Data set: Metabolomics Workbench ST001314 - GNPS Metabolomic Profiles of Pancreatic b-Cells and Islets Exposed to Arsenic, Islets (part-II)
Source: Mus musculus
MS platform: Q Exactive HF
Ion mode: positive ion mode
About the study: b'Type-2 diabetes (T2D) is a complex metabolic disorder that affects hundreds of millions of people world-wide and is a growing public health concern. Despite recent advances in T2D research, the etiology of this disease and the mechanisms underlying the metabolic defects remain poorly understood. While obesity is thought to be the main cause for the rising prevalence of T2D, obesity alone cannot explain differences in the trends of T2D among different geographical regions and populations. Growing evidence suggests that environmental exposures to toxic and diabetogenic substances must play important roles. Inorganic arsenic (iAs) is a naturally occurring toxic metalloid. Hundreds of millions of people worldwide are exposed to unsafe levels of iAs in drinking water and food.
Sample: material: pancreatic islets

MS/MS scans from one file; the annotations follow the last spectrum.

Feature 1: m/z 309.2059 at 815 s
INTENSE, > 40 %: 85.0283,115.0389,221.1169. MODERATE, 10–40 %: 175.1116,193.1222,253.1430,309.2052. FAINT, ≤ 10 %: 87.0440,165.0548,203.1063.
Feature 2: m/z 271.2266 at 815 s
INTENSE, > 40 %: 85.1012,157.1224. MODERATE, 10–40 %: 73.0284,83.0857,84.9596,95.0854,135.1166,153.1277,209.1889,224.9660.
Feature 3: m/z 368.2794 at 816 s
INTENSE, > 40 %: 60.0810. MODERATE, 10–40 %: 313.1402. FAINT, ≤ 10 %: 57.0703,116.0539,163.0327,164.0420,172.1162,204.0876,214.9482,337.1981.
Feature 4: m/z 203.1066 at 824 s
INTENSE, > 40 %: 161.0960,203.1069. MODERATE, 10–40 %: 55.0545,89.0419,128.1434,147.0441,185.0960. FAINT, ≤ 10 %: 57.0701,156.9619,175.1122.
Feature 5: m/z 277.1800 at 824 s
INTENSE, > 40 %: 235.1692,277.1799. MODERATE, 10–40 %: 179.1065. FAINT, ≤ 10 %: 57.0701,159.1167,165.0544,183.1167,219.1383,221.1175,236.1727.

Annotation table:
1 (309.2059): Composition C18H29O4+; not identified further. Estimated probability 0.97.
Peak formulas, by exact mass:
85.0283 C4H5O2+
87.0440 C4H7O2+
115.0389 C5H7O3+
165.0548 C9H9O3+
175.1116 C12H15O+
193.1222 C12H17O2+
221.1169 C13H17O3+
253.1430 C14H21O4+
309.2052 C18H29O4+ (precursor)
2 (271.2266): Best ion formula, uncertain: C16H31O3+.
Peak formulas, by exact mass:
73.0284 C3H5O2+
83.0857 C6H11+
85.1012 C6H13+
95.0854 C7H11+
135.1166 C10H15+
153.1277 C10H17O+
157.1224 C9H17O2+
209.1889 C14H25O+
3 (368.2794): Composition C21H38NO4+; not identified further. Estimated probability 0.96.
Peak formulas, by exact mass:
57.0703 C4H9+
60.0810 C3H10N+
4 (203.1066): Composition C13H15O2+; not identified further. Estimated probability 0.91.
Candidates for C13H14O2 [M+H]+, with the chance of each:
octadecanoyl-[ACP], C=C(C)C1Cc2cc(C(C)=O)ccc2O1, p=0.15
something else, p=0.85
Peak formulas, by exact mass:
55.0545 C4H7+
57.0701 C4H9+
147.0441 C9H7O2+
161.0960 C11H13O+
175.1122 C12H15O+
185.0960 C13H13O+
203.1069 C13H15O2+ (precursor)
5 (277.1800): Composition C17H25O3+; not identified further. Estimated probability 0.99.
Peak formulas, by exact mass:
57.0701 C4H9+
179.1065 C11H15O2+
235.1692 C15H23O2+
277.1799 C17H25O3+ (precursor)
